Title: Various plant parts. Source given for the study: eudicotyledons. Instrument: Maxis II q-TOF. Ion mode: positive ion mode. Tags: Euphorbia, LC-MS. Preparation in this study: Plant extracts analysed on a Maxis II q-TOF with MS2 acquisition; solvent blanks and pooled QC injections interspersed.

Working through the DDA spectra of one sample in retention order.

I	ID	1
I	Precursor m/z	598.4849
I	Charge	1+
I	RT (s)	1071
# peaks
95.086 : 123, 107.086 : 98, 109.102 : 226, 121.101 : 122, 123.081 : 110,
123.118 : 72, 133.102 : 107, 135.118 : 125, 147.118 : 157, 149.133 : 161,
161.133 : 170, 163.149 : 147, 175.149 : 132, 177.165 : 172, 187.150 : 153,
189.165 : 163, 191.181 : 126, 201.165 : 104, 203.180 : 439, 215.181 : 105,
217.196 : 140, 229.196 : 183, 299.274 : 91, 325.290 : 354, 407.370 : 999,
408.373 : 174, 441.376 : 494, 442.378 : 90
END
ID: Ion C38H64NO4+, likely [M+NH4]+ of C38H60O4; structure open.
Assigned peaks: 95.086 C7H11+; 107.086 C8H11+; 109.102 C8H13+; 123.081 C8H11O+; 177.165 C13H21+; 187.150 C14H19+; 189.165 C14H21+; 191.181 C14H23+; 201.165 C15H21+; 203.180 C15H23+; 215.181 C16H23+; 217.196 C16H25+; 229.196 C17H25+; 299.274 C22H35+; 325.290 C24H37+; 407.370 C30H47+; 441.376 C30H49O2+

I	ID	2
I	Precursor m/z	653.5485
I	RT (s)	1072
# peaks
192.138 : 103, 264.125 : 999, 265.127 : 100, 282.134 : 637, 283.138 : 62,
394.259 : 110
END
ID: Unknown.

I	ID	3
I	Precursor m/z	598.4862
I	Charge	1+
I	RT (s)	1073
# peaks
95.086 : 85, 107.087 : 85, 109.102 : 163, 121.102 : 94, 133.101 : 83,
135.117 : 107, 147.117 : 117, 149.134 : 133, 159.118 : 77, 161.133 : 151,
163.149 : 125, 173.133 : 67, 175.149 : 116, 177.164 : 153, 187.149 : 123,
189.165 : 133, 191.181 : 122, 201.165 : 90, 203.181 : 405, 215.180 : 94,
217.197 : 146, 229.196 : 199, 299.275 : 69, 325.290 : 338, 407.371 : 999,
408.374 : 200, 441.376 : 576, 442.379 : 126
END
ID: Ion C38H64NO4+, likely [M+NH4]+ of C38H60O4; structure open.
Assigned peaks: 95.086 C7H11+; 107.087 C8H11+; 109.102 C8H13+; 173.133 C13H17+; 177.164 C13H21+; 187.149 C14H19+; 189.165 C14H21+; 191.181 C14H23+; 201.165 C15H21+; 203.181 C15H23+; 215.180 C16H23+; 217.197 C16H25+; 229.196 C17H25+; 299.275 C22H35+; 325.290 C24H37+; 407.371 C30H47+; 441.376 C30H49O2+

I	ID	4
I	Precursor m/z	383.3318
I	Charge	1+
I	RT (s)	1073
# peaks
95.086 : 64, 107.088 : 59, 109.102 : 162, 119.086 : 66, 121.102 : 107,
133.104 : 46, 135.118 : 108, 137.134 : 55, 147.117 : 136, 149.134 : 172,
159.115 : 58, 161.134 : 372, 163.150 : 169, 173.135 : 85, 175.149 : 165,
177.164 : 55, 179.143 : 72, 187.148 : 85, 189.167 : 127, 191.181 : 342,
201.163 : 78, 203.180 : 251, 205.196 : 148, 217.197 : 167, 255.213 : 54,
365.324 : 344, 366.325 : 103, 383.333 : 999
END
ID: Ion formula C27H43O+; adduct and structure open.
Assigned peaks: 95.086 C7H11+; 109.102 C8H13+; 119.086 C9H11+; 177.164 C13H21+; 179.143 C12H19O+; 187.148 C14H19+; 191.181 C14H23+; 203.180 C15H23+; 205.196 C15H25+; 217.197 C16H25+; 255.213 C19H27+; 365.324 C27H41+ loss of H2O; 383.333 C27H43O+ (precursor)

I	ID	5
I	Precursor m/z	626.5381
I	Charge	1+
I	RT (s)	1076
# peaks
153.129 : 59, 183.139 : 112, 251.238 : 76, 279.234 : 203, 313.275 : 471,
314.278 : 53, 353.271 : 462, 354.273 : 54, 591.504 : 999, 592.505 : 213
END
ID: Ion formula probably C37H72NO6+.
Assigned peaks: 153.129 C10H17O+; 183.139 C11H19O2+; 251.238 C17H31O+; 279.234 C18H31O2+; 313.275 C19H37O3+; 353.271 C21H37O4+; 591.504 C37H67O5+ loss of H2O + NH3

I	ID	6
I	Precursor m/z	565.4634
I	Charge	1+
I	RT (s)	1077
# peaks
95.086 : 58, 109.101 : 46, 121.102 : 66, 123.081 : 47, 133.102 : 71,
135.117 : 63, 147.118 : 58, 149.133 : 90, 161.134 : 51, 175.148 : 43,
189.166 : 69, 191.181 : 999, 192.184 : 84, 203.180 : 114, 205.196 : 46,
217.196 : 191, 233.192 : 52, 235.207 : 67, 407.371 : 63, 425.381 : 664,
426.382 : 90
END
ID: Ion C38H61O3+, likely [M+H]+ of C38H60O3; structure open.
Assigned peaks: 95.086 C7H11+; 109.101 C8H13+; 123.081 C8H11O+; 191.181 C14H23+; 203.180 C15H23+; 205.196 C15H25+; 217.196 C16H25+; 233.192 C16H25O+; 235.207 C16H27O+; 407.371 C30H47+; 425.381 C30H49O+

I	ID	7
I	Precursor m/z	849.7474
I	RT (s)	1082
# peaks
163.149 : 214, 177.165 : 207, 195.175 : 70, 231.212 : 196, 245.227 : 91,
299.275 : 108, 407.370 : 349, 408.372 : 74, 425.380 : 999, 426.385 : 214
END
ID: Unknown.

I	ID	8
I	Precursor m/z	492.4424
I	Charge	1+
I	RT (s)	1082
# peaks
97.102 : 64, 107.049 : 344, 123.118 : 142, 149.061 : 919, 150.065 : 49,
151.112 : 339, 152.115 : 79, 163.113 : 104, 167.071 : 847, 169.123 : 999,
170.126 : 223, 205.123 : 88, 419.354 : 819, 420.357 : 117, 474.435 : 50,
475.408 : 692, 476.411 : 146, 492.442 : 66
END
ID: Ion formula probably C31H58NO3+.
Assigned peaks: 97.102 C7H13+; 107.049 C7H7O+; 149.061 C9H9O2+; 151.112 C10H15O+; 163.113 C11H15O+; 167.071 C9H11O3+; 169.123 C10H17O2+; 205.123 C13H17O2+; 419.354 C27H47O3+ loss of C4H11N; 474.435 C31H56NO2+ loss of H2O; 492.442 C31H58NO3+ (precursor)
Possible structures for C31H54O3 [M+NH4]+ (probability): octadecyl 3-(3-tert-butyl-4-hydroxyphenyl)propanoate, CCCCCCCCCCCCCCCCCCOC(=O)CCc1ccc(O)c(C(C)(C)C)c1 (14%); CCCCCCCCCCCCCCCCCCCCCC(=O)OCCCc1ccc(O)cc1 (4%); not listed (82%)

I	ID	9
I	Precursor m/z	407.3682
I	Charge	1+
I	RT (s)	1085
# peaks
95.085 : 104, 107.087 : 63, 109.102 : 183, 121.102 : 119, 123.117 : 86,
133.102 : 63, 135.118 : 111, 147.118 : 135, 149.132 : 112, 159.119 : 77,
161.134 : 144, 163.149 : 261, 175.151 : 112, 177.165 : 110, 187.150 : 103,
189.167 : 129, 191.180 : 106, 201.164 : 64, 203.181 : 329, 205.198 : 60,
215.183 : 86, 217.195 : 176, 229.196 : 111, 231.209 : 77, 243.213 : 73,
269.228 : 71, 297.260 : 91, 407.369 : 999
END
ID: Ion formula C30H47+; adduct and structure open.
Assigned peaks: 95.085 C7H11+; 107.087 C8H11+; 109.102 C8H13+; 177.165 C13H21+; 187.150 C14H19+; 191.180 C14H23+; 201.164 C15H21+; 203.181 C15H23+; 217.195 C16H25+; 229.196 C17H25+; 243.213 C18H27+; 269.228 C20H29+; 297.260 C22H33+; 407.369 C30H47+ (precursor)
Possible structures for C30H50O2 [M+H-2H2O]+ (probability): Betulin, C=C(C)C1CCC2(CO)CCC3(C)C(CCC4C5(C)CCC(O)C(C)(C)C5CCC43C)C12 (13%); not listed (87%)

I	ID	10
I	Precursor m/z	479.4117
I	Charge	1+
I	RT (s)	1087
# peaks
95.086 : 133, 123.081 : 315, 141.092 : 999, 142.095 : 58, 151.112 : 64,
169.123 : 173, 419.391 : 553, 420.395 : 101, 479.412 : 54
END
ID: Ion formula C30H55O4+; adduct and structure open. This ion alone may not settle the call.
Assigned peaks: 95.086 C7H11+; 123.081 C8H11O+; 141.092 C8H13O2+; 151.112 C10H15O+; 169.123 C10H17O2+; 419.391 C28H51O2+ loss of C2H4O2; 479.412 C30H55O4+ (precursor)

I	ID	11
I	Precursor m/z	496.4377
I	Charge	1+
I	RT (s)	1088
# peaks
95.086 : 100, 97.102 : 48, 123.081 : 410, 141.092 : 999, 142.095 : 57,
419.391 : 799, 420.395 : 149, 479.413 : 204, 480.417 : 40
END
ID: Ion formula C30H58NO4+; adduct and structure open. Class: Prenol lipids.
Assigned peaks: 95.086 C7H11+; 97.102 C7H13+; 123.081 C8H11O+; 141.092 C8H13O2+; 419.391 C28H51O2+ loss of C2H7NO2; 479.413 C30H55O4+ loss of NH3

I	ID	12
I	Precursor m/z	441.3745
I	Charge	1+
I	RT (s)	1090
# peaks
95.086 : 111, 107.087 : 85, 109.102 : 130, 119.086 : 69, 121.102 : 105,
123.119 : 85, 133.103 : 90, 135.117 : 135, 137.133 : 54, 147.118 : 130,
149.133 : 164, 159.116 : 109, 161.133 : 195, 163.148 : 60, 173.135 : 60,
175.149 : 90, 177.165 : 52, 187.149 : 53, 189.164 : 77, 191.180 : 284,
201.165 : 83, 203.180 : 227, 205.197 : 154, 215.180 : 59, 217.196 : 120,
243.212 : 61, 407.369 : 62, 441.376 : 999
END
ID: Ion formula C30H49O2+; adduct and structure open. Class: Prenol lipids.
Assigned peaks: 95.086 C7H11+; 107.087 C8H11+; 109.102 C8H13+; 119.086 C9H11+; 137.133 C10H17+; 177.165 C13H21+; 187.149 C14H19+; 189.164 C14H21+; 191.180 C14H23+; 201.165 C15H21+; 203.180 C15H23+; 205.197 C15H25+; 215.180 C16H23+; 217.196 C16H25+; 243.212 C18H27+; 441.376 C30H49O2+ (precursor)

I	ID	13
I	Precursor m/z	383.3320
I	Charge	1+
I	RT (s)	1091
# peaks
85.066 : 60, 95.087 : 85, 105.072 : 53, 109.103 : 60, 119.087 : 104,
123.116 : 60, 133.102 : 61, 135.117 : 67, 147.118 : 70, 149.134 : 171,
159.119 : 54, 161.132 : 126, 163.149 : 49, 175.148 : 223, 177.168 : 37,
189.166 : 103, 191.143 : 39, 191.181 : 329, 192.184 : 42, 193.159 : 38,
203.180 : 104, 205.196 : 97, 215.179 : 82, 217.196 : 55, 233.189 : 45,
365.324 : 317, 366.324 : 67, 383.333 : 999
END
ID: Ion formula C27H43O+; adduct and structure open.
Assigned peaks: 95.087 C7H11+; 119.087 C9H11+; 191.143 C13H19O+; 191.181 C14H23+; 193.159 C13H21O+; 203.180 C15H23+; 205.196 C15H25+; 215.179 C16H23+; 217.196 C16H25+; 365.324 C27H41+ loss of H2O; 383.333 C27H43O+ (precursor)

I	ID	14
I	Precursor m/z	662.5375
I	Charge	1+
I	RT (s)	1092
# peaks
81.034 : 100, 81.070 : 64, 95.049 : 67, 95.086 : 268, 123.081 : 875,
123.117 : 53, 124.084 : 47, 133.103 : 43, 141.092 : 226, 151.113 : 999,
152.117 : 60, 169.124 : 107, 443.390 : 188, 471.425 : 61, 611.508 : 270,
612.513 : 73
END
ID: Ion C40H72NO6+, likely [M+NH4]+ of C40H68O6; structure open.
Assigned peaks: 81.034 C5H5O+; 81.070 C6H9+; 95.049 C6H7O+; 95.086 C7H11+; 123.081 C8H11O+; 141.092 C8H13O2+; 151.113 C10H15O+; 169.124 C10H17O2+; 443.390 C30H51O2+

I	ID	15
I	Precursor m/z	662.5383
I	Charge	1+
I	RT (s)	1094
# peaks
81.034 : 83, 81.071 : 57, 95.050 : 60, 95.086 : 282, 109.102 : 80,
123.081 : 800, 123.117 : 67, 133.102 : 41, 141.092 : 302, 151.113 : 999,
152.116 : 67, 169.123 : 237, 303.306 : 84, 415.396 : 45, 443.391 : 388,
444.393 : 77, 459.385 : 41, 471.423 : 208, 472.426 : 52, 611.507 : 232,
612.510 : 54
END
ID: Ion C40H72NO6+, likely [M+NH4]+ of C40H68O6; structure open.
Assigned peaks: 81.034 C5H5O+; 81.071 C6H9+; 95.050 C6H7O+; 95.086 C7H11+; 109.102 C8H13+; 123.081 C8H11O+; 141.092 C8H13O2+; 151.113 C10H15O+; 169.123 C10H17O2+; 303.306 C22H39+; 415.396 C29H51O+; 443.391 C30H51O2+; 459.385 C30H51O3+; 471.423 C32H55O2+

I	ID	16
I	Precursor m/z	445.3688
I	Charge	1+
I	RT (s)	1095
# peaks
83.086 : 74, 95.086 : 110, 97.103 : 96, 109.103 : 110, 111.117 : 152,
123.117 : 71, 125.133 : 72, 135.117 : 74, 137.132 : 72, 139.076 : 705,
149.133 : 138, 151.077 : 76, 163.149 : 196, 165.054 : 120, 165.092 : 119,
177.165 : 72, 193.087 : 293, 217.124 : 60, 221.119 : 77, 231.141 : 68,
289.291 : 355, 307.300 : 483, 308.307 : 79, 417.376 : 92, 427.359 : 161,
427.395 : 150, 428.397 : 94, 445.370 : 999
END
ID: Ion formula C29H49O3+; adduct and structure open.
Assigned peaks: 83.086 C6H11+; 95.086 C7H11+; 109.103 C8H13+; 111.117 C8H15+; 125.133 C9H17+; 137.132 C10H17+; 139.076 C8H11O2+; 151.077 C9H11O2+; 165.054 C9H9O3+; 165.092 C10H13O2+; 177.165 C13H21+; 193.087 C11H13O3+; 217.124 C14H17O2+; 221.119 C13H17O3+; 289.291 C21H37+; 307.300 C21H39O+; 417.376 C28H49O2+ loss of CO; 427.359 C29H47O2+ loss of H2O; 445.370 C29H49O3+ (precursor)

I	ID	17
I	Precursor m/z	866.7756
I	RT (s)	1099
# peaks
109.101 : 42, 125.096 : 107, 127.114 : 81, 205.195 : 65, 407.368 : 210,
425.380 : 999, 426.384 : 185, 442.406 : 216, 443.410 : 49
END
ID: Unknown.

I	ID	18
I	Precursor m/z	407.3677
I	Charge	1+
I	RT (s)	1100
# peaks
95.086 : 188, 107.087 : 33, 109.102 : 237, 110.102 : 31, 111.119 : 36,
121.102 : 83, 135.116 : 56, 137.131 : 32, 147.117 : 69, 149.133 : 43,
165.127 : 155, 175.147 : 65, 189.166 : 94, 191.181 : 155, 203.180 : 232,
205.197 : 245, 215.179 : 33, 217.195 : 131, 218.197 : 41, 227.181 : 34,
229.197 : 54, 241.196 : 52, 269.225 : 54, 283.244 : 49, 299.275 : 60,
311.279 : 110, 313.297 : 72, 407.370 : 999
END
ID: Ion formula C30H47+; adduct and structure open.
Assigned peaks: 95.086 C7H11+; 109.102 C8H13+; 189.166 C14H21+; 191.181 C14H23+; 203.180 C15H23+; 205.197 C15H25+; 215.179 C16H23+; 217.195 C16H25+; 227.181 C17H23+; 229.197 C17H25+; 241.196 C18H25+; 283.244 C21H31+; 299.275 C22H35+; 407.370 C30H47+ (precursor)

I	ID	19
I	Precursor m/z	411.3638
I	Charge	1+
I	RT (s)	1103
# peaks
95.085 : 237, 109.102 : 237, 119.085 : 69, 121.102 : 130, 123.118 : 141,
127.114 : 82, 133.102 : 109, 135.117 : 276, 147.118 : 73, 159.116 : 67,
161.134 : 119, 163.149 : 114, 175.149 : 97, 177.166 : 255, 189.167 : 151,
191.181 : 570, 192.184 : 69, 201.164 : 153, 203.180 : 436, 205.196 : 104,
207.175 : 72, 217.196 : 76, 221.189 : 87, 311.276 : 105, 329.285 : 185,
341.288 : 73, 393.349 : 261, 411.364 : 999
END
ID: Ion formula C29H47O+; adduct and structure open.
Assigned peaks: 95.085 C7H11+; 109.102 C8H13+; 119.085 C9H11+; 191.181 C14H23+; 201.164 C15H21+; 203.180 C15H23+; 205.196 C15H25+; 207.175 C14H23O+; 217.196 C16H25+; 311.276 C23H35+; 329.285 C23H37O+ loss of C6H10; 341.288 C24H37O+ loss of C5H10; 411.364 C29H47O+ (precursor)

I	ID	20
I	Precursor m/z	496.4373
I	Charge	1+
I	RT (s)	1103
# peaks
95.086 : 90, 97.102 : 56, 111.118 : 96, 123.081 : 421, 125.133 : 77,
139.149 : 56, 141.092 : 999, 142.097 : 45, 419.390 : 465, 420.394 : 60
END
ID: Ion C30H58NO4+, likely [M+NH4]+ of C30H54O4; structure open.
Assigned peaks: 95.086 C7H11+; 97.102 C7H13+; 111.118 C8H15+; 123.081 C8H11O+; 125.133 C9H17+; 139.149 C10H19+; 141.092 C8H13O2+; 419.390 C28H51O2+ loss of C2H7NO2

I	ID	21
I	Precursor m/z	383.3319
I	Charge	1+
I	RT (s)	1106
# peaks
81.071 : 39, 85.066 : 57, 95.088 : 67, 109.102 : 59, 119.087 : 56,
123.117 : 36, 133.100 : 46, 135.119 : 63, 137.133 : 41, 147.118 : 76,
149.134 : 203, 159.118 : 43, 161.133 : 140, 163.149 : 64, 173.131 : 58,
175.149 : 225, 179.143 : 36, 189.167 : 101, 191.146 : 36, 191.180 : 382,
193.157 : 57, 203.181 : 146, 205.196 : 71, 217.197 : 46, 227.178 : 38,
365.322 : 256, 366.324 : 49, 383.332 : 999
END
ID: Ion formula C27H43O+; adduct and structure open.
Assigned peaks: 81.071 C6H9+; 85.066 C5H9O+; 109.102 C8H13+; 119.087 C9H11+; 137.133 C10H17+; 179.143 C12H19O+; 191.180 C14H23+; 203.181 C15H23+; 205.196 C15H25+; 217.197 C16H25+; 365.322 C27H41+ loss of H2O; 383.332 C27H43O+ (precursor)

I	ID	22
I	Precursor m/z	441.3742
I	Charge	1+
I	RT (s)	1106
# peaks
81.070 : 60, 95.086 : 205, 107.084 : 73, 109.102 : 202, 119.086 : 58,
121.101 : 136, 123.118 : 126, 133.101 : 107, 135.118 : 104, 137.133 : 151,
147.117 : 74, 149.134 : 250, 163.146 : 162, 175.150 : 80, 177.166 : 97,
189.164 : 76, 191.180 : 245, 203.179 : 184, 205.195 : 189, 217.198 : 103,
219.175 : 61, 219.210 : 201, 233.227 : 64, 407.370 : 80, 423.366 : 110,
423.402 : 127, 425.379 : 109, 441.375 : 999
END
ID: Ion formula C30H49O2+; adduct and structure open.
Assigned peaks: 81.070 C6H9+; 95.086 C7H11+; 109.102 C8H13+; 119.086 C9H11+; 137.133 C10H17+; 189.164 C14H21+; 191.180 C14H23+; 203.179 C15H23+; 205.195 C15H25+; 219.175 C15H23O+; 233.227 C17H29+; 423.366 C30H47O+ loss of H2O; 441.375 C30H49O2+ (precursor)
